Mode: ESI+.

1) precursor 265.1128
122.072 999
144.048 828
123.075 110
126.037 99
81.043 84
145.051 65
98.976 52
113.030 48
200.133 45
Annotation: Ion formula C12H17N4OS+; adduct and structure open. (p = 1.00). Retention 0.3 min.
Annotated peaks: 144.048: C6H10NOS+ loss of C6H7N3; 126.037: C6H8NS+ loss of C6H9N3O; 122.072: C6H8N3+ loss of C6H9NOS

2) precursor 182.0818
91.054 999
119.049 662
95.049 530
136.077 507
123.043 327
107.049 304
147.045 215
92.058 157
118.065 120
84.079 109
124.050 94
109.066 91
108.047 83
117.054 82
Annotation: Level 3: C9H11NO3 | [M+H]+ | Tyrosine or isomer | NC(Cc1ccc(O)cc1)C(=O)O. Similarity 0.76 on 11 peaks. Retention 0.6 min.
Annotated peaks: 147.045: C9H7O2+ loss of H2O + NH3; 136.077: C8H10NO+ loss of CH2O2; 119.049: C8H7O+ loss of CH5NO2; 117.054: C5H9O3+ loss of C4H3N; 107.049: C7H7O+ loss of C2H5NO2; 95.049: C6H7O+ loss of C3H5NO2; 91.054: C7H7+ loss of C2H5NO3

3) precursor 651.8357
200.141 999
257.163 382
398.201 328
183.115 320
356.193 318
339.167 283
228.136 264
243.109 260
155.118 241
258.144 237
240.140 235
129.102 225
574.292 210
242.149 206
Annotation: Unknown. Retention 1.7 min.

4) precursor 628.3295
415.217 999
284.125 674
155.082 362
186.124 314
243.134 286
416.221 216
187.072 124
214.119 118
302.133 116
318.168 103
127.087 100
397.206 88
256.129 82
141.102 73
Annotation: C27H46N7O10+; most likely C27H45N7O10 as [M+H]+. No structure assigned. (p = 0.98). Retention 1.9 min.
Possible structures for C27H45N7O10 [M+H]+ (probability): 8% CCC(C)C(NC(=O)C(CCC(=O)O)NC(=O)CNC(=O)C1CCCN1C(=O)C(NC(=O)C(N)CC(N)=O)C(C)C)C(=O)O (in silico); 3% CC(C)CC(NC(=O)C(CCC(=O)O)NC(=O)CNC(=O)C1CCCN1C(=O)C(NC(=O)C(N)CC(N)=O)C(C)C)C(=O)O (in silico); 89% not listed
Annotated peaks: 302.133: C7H20N5O8+; 243.134: C11H19N2O4+; 214.119: C9H16N3O3+; 186.124: C8H16N3O2+; 155.082: C7H11N2O2+; 141.102: C7H13N2O+; 127.087: C6H11N2O+

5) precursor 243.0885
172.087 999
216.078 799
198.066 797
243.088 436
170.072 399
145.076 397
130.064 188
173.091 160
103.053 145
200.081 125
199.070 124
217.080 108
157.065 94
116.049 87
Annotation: [M+H]+, C12H10N4O2, c1(O)nc(O)nc2nc3cc(C)c(C)cc3nc12, lumichrome [level 2] No standard was run, so an isomer is possible. Retention 2.1 min.
Annotated peaks: 243.088: C12H11N4O2+ precursor; 216.078: C11H10N3O2+ loss of HCN; 198.066: C11H8N3O+ loss of CH3NO; 172.087: C10H10N3+ loss of C2HNO2; 170.072: C10H8N3+ loss of C2H3NO2; 145.076: C9H9N2+ loss of C3H2N2O2

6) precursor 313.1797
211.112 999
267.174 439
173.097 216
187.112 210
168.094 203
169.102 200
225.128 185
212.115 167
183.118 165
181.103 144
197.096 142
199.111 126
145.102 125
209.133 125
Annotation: C20H25O3+; most likely C20H24O3 as [M+H]+. No structure assigned. (p = 0.87). Retention 2.2 min.
Possible structures for C20H24O3 [M+H]+ (probability): 26% CCc1c(C)ccc2c1C(=O)CC1C3(C)CCCC21COC3=O; 8% C=C(C)c1ccc2c(c1)C(=O)CC1C(C)(C(=O)O)CCCC21C (in silico); 4% CCc1c(C)ccc2c1C(=O)CC1C3(C)CCCC21OCC3=O; 62% not listed
Annotated peaks: 267.174: C19H23O+ loss of CH2O2; 225.128: C16H17O+ loss of C4H8O2; 211.112: C15H15O+ loss of C5H10O2; 209.133: C16H17+ loss of C4H8O3; 197.096: C14H13O+ loss of C6H12O2; 187.112: C13H15O+ loss of C7H10O2; 183.118: C14H15+ loss of C6H10O3; 181.103: C14H13+ loss of C6H12O3; 173.097: C12H13O+ loss of C8H12O2; 169.102: C13H13+ loss of C7H12O3; 168.094: C13H12+•; 145.102: C11H13+ loss of C9H12O3

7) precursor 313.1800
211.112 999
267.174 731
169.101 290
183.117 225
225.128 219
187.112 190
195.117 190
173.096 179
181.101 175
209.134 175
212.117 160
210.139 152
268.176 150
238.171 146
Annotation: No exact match. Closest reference: 9-hydroxy-1,4a-dimethyl-7-propan-2-yl-2,3,4,9,10,10a-hexahydrophenanthrene-1-carboxylic acid, CC(C)c1ccc2c(c1)C(O)CC1C(C)(C(=O)O)CCCC21C ([M+H-H2O]+ 299.2006), shifted by +13.9793 (+O -H2). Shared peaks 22, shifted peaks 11. That gives C20H25O3+. The formula is firmer than the structure. Retention 2.2 min.
Annotated peaks: 267.174: C19H23O+ loss of CH2O2; 225.128: C16H17O+ loss of C4H8O2; 211.112: C15H15O+ loss of C5H10O2; 209.134: C16H17+ loss of C4H8O3; 195.117: C15H15+ loss of C5H10O3; 187.112: C13H15O+ loss of C7H10O2; 183.117: C14H15+ loss of C6H10O3; 181.101: C14H13+ loss of C6H12O3; 173.096: C12H13O+ loss of C8H12O2; 169.101: C13H13+ loss of C7H12O3

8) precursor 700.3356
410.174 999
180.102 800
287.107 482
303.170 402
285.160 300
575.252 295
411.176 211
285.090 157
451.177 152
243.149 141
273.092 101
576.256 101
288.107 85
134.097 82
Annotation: C35H50N5O8S+; most likely C35H49N5O8S as [M+H]+. No structure assigned. Likely class: Tetrapyrroles and derivatives. (p = 0.91). Retention 2.3 min.
Possible structures for C35H49N5O8S [M+H]+ (probability): 6% CCC1=C(C)C(Cc2[nH]c(Cc3[nH]c(CC4NC(=O)C(C)=C4CC)c(C)c3CCC(=O)O)c(CCC(=O)NCCS(=O)(=O)O)c2C)NC1=O (in silico); 5% CCC1=C(C)C(Cc2[nH]c(Cc3[nH]c(CC4NC(=O)C(C)=C4CC)c(C)c3CCC(=O)NCCS(=O)(=O)O)c(CCC(=O)O)c2C)NC1=O (in silico); 89% not listed
Annotated peaks: 451.177: C26H27O7+; 303.170: C17H23N2O3+; 243.149: C15H19N2O+; 180.102: C10H14NO2+; 134.097: C9H12N+

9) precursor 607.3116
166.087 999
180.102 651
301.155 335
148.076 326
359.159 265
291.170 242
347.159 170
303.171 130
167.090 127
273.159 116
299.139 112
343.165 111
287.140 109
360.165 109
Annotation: C33H43N4O7+; most likely C33H42N4O7 as [M+H]+. No structure assigned. Likely class: Tetrapyrroles and derivatives. (p = 0.91). Retention 2.4 min.
Annotated peaks: 359.159: C14H23N4O7+; 347.159: C13H23N4O7+; 343.165: C19H23N2O4+; 303.171: C17H23N2O3+; 301.155: C17H21N2O3+; 299.139: C17H19N2O3+; 291.170: C16H23N2O3+; 287.140: C16H19N2O3+; 180.102: C10H14NO2+; 166.087: C9H12NO2+; 148.076: C9H10NO+

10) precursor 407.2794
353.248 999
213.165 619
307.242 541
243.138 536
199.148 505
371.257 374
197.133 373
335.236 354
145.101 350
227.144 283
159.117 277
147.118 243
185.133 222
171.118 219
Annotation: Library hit: 3-alpha-7-beta-12-keto; C24H38O5; [M+H]+; CC(CCC(=O)O)C1CCC2C3C(O)CC4CC(O)CCC4(C)C3CC(=O)C12C. A positional isomer or stereoisomer could give the same spectrum. (Steroids and steroid derivatives). Retention 2.5 min.
Annotated peaks: 371.257: C24H35O3+ loss of 2 H2O; 353.248: C24H33O2+ loss of 3 H2O; 335.236: C24H31O+ loss of H8O4; 307.242: C23H31+ loss of CH8O5; 213.165: C16H21+ loss of C8H18O5; 199.148: C15H19+; 197.133: C15H17+; 185.133: C14H17+; 171.118: C13H15+; 159.117: C12H15+; 147.118: C11H15+; 145.101: C11H13+

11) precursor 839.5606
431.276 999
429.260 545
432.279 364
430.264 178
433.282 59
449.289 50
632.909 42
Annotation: Ion formula C48H80NaO10+; adduct and structure open. (p = 1.00). Retention 2.6 min.

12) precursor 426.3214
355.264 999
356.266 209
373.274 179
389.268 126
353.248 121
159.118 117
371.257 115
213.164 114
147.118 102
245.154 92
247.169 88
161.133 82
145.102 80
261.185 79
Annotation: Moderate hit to cholic acid, CC(CCC(=O)O)C1CCC2C3C(O)CC4CC(O)CCC4(C)C3CC(O)C12C; C24H40O5 as [M+NH4]+. The formula is firmer than the structure. Compound class: Lipids and lipid-like molecules > Steroids and steroid derivatives. Retention 2.6 min.
Annotated peaks: 373.274: C24H37O3+ loss of 2 H2O + NH3; 355.264: C24H35O2+ loss of H9NO3; 213.164: C16H21+; 161.133: C12H17+; 159.118: C12H15+; 147.118: C11H15+; 145.102: C11H13+

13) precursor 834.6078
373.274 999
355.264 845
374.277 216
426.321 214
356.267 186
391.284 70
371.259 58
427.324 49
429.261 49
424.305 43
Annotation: Ion formula C48H84NO10+; adduct and structure open. Likely class: Steroids and steroid derivatives. (p = 0.97). Retention 2.6 min.
Annotated peaks: 429.261: C33H33+; 426.321: C24H44NO5+; 391.284: C24H39O4+; 373.274: C24H37O3+; 371.259: C24H35O3+; 355.264: C24H35O2+

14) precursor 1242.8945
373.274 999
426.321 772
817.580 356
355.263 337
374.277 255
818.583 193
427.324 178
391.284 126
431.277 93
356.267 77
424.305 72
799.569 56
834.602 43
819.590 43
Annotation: Not annotated. Retention 2.7 min.

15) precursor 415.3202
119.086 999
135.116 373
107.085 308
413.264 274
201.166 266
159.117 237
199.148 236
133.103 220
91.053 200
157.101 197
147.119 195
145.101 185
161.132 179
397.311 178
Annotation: Ion formula C27H43O3+; adduct and structure open. (p = 0.98). Retention 3.0 min.
Possible structures (probability): 6% delta7-Dafachronic acid, CC(CCCC(C)C1CCC2C3=CCC4CC(=O)CCC4(C)C3CCC21C)C(=O)O as [M+H]+; 6% C=CCOC(=O)CCC(C)C1CCC2C3CC=C4CC(O)CCC4(C)C3CCC12C as [M+H]+; 4% Cabralealactone, CC1(C2CCC3(C)C2CCC2C4(C)CCC(=O)C(C)(C)C4CCC23C)CCC(=O)O1 as [M+H]+; 4% 1beta,3alpha,7alpha-trihydroxy-5beta-cholestan-26-oic acid, CC(CCCC(C)C1CCC2C3C(O)CC4CC(O)CC(O)C4(C)C3CCC12C)C(=O)O as [M+H-2H2O]+; 80% not listed
Annotated peaks: 397.311: C27H41O2+ loss of H2O; 199.148: C15H19+; 159.117: C12H15+; 157.101: C12H13+; 145.101: C11H13+; 135.116: C10H15+; 119.086: C9H11+; 107.085: C8H11+

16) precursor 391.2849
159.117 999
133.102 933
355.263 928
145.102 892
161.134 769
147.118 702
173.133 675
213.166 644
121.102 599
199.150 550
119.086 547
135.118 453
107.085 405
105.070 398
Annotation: Ion formula C24H39O4+; adduct and structure open. Likely class: Steroids and steroid derivatives. May be an in-source fragment. (p = 1.00). Retention 3.0 min.
Annotated peaks: 355.263: C24H35O2+ loss of 2 H2O; 173.133: C13H17+; 159.117: C12H15+; 147.118: C11H15+; 145.102: C11H13+; 135.118: C10H15+; 133.102: C10H13+; 121.102: C9H13+; 119.086: C9H11+; 107.085: C8H11+; 105.070: C8H9+

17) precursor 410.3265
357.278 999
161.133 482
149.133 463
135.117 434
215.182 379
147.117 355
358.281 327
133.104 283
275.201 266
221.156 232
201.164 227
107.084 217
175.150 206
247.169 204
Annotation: Formula C24H40O4, ion [M+NH4]+. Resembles Deoxycholic acid (CC(CCC(=O)O)C1CCC2C3CCC4CC(O)CCC4(C)C3CC(O)C12C) but not peak for peak; possibly an isomer. Retention 3.1 min.
Annotated peaks: 357.278: C24H37O2+ loss of 2 H2O + NH3; 221.156: C14H21O2+ loss of C10H23NO2; 201.164: C15H21+; 175.150: C13H19+; 161.133: C12H17+; 149.133: C11H17+; 147.117: C11H15+; 135.117: C10H15+

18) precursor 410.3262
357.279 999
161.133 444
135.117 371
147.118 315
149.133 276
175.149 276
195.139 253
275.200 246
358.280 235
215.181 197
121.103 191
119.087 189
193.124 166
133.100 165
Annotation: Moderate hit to Deoxycholic acid, CC(CCC(=O)O)C1CCC2C3CCC4CC(O)CCC4(C)C3CC(O)C12C; C24H40O4 as [M+NH4]+. The formula is firmer than the structure. Could also be ChenoDeoxyCholic acid (CC(CCC(=O)O)C1CCC2C3C(O)CC4CC(O)CCC4(C)C3CCC12C). Retention 3.1 min.
Annotated peaks: 357.279: C24H37O2+ loss of 2 H2O + NH3; 215.181: C16H23+ loss of C8H21NO4; 195.139: C12H19O2+; 175.149: C13H19+; 161.133: C12H17+; 149.133: C11H17+; 147.118: C11H15+; 135.117: C10H15+; 121.103: C9H13+; 119.087: C9H11+

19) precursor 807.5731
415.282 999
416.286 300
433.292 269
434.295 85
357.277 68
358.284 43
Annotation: Ion formula C48H80NaO8+; adduct and structure open. (p = 1.00). Retention 3.2 min.
Annotated peaks: 415.282: C24H40NaO4+; 357.277: C22H38NaO2+

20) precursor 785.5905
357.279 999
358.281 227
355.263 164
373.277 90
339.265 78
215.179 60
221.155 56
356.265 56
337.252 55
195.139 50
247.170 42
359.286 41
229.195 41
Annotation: Ion formula C48H81O8+; adduct and structure open. Likely class: Steroids and steroid derivatives. (p = 1.00). Retention 3.2 min.
Possible structures for C24H40O4 [2M+H]+ (probability): 30% Deoxycholic acid, CC(CCC(=O)O)C1CCC2C3CCC4CC(O)CCC4(C)C3CC(O)C12C; 13% ChenoDeoxyCholic acid, CC(CCC(=O)O)C1CCC2C3C(O)CC4CC(O)CCC4(C)C3CCC12C; 5% Hyodeoxycholic acid, CC(CCC(=O)O)C1CCC2C3CC(O)C4CC(O)CCC4(C)C3CCC12C; 4% CC(CCC(=O)O)C1CCC2C3CCC4CC(O)CCC4(C)C3C(O)CC12C; 3% 1beta,3alpha-Dihydroxy-5beta-cholan-24-oic Acid, CC(CCC(=O)O)C1CCC2C3CCC4CC(O)CC(O)C4(C)C3CCC12C; 45% not listed
Annotated peaks: 373.277: C24H37O3+; 357.279: C24H37O2+; 355.263: C24H35O2+; 337.252: C24H33O+; 247.170: C16H23O2+; 229.195: C17H25+; 221.155: C14H21O2+; 195.139: C12H19O2+

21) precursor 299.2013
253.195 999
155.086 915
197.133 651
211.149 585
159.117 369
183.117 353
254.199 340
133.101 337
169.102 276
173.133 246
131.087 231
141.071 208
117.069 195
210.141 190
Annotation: Ion formula C20H27O2+; adduct and structure open. Likely class: Prenol lipids. (p = 1.00). Retention 3.4 min.
Annotated peaks: 253.195: C19H25+ loss of CH2O2; 211.149: C16H19+ loss of C4H8O2; 210.141: C16H18+•; 197.133: C15H17+ loss of C5H10O2; 183.117: C14H15+ loss of C6H12O2; 173.133: C13H17+ loss of C7H10O2; 169.102: C13H13+ loss of C7H14O2; 159.117: C12H15+ loss of C8H12O2; 155.086: C12H11+ loss of C8H16O2; 141.071: C11H9+ loss of C9H18O2; 133.101: C10H13+ loss of C10H14O2; 131.087: C10H11+ loss of C10H16O2

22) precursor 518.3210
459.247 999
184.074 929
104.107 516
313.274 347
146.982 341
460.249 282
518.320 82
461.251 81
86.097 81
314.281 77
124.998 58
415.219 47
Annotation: C24H50NO7P, [M+Na]+: LPC 16:0 or an isomer (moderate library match). Class: lysophosphatidylcholine. Retention 3.5 min.
Annotated peaks: 518.320: C24H50NNaO7P+ precursor; 459.247: C21H41NaO7P+ loss of C3H9N; 313.274: C19H37O3+; 146.982: C2H5NaO4P+; 104.107: C5H14NO+; 86.097: C5H12N+

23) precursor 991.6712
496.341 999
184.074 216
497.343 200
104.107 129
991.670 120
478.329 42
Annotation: Ion formula C48H101N2O14P2+; adduct and structure open. (p = 0.98). Retention 3.6 min.
Annotated peaks: 991.670: C48H101N2O14P2+ precursor; 478.329: C24H49NO6P+; 184.074: C5H15NO4P+; 104.107: C5H14NO+

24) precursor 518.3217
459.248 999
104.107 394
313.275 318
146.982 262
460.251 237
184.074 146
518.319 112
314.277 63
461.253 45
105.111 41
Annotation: Tentative: LPC 16:0 (C24H50NO7P, [M+Na]+). Branching and the place of the chain on the backbone are not determined. Retention 3.6 min.
Annotated peaks: 518.319: C24H50NNaO7P+ precursor; 459.248: C21H41NaO7P+ loss of C3H9N; 313.275: C19H37O3+; 146.982: C2H5NaO4P+; 104.107: C5H14NO+

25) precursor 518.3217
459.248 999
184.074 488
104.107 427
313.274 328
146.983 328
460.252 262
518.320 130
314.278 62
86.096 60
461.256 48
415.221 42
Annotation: [M+Na]+ of C24H50NO7P. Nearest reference: LPC 16:0; the fit is partial. Branching and the place of the chain on the backbone are not determined. Retention 3.6 min.
Annotated peaks: 518.320: C24H50NNaO7P+ precursor; 459.248: C21H41NaO7P+ loss of C3H9N; 415.221: C19H37NaO6P+ loss of C5H13NO; 313.274: C19H37O3+; 146.983: C2H5NaO4P+; 104.107: C5H14NO+; 86.096: C5H12N+

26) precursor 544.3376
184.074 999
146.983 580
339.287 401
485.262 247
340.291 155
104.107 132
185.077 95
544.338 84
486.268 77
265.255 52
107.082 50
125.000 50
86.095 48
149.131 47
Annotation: Ion formula C26H52NNaO7P+; adduct and structure open. Likely class: Glycerophospholipids. (p = 0.95). Retention 3.6 min.
Annotated peaks: 544.338: C26H52NNaO7P+ precursor; 339.287: C19H40NaO3+; 265.255: C18H33O+; 146.983: C2H5NaO4P+; 104.107: C5H14NO+

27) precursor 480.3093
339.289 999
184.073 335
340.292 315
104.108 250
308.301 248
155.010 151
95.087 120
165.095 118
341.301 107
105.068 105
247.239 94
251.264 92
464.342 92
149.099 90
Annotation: Ion formula C23H47NO7P+; adduct and structure open. Likely class: Glycerophospholipids. (p = 0.97). Retention 3.7 min.
Annotated peaks: 339.289: C21H39O3+ loss of C2H8NO4P; 184.073: C5H15NO4P+; 155.010: C3H8O5P+; 104.108: C5H14NO+; 95.087: C7H11+

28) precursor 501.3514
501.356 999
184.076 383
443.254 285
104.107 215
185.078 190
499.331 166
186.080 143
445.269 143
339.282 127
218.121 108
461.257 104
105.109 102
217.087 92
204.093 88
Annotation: No confident match or formula. Retention 3.8 min.

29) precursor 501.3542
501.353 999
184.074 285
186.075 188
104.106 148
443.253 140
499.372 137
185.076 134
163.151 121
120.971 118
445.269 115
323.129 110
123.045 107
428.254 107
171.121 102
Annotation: No confident match or formula. Retention 3.8 min.

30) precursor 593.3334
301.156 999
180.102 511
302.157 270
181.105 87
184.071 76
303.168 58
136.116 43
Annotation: C33H45N4O6+; most likely C33H44N4O6 as [M+H]+. No structure assigned. Likely class: Tetrapyrroles and derivatives. (p = 0.95). Retention 4.0 min.
Possible structures for C33H44N4O6 [M+H]+ (probability): 45% Urobilinogen, CCC1=C(C)C(Cc2[nH]c(Cc3[nH]c(CC4NC(=O)C(C)=C4CC)c(C)c3CCC(=O)O)c(CCC(=O)O)c2C)NC1=O; 55% not listed
Annotated peaks: 303.168: C12H23N4O5+; 301.156: C17H21N2O3+; 184.071: C7H10N3O3+; 180.102: C10H14NO2+

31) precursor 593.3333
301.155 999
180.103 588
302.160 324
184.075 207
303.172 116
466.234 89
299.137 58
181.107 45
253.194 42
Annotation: C33H45N4O6+; most likely C33H44N4O6 as [M+H]+. No structure assigned. (p = 0.93). Retention 4.0 min.
Possible structures for C33H44N4O6 [M+H]+ (probability): 45% Urobilinogen, CCC1=C(C)C(Cc2[nH]c(Cc3[nH]c(CC4NC(=O)C(C)=C4CC)c(C)c3CCC(=O)O)c(CCC(=O)O)c2C)NC1=O; 55% not listed
Annotated peaks: 466.234: C26H32N3O5+ loss of C7H13NO; 303.172: C17H23N2O3+; 301.155: C17H21N2O3+; 299.137: C12H19N4O5+; 253.194: C19H25+; 180.103: C10H14NO2+

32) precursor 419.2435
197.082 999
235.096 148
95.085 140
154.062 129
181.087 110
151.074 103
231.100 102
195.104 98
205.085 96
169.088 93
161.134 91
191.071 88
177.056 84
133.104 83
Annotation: Ion formula C24H35O6+; adduct and structure open. (p = 0.99). Retention 4.1 min.
Annotated peaks: 197.082: C10H13O4+; 191.071: C11H11O3+; 181.087: C10H13O3+; 177.056: C10H9O3+; 154.062: C8H10O3+•; 95.085: C7H11+

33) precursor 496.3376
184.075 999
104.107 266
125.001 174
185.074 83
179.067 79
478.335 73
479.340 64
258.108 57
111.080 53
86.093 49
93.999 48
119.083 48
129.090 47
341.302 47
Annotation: Level 3: LPC 16:0 | C24H50NO7P | [M+H]+. Retention 4.2 min.
Annotated peaks: 184.075: C5H15NO4P+; 125.001: C2H6O4P+; 111.080: C7H11O+; 104.107: C5H14NO+

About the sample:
Organism: Mus musculus
Mass spectrometer: impact
Genotype: ApoE knockout
Material: feces
Title: ApoE-Knockout Mice Hypoxia Antibiotics
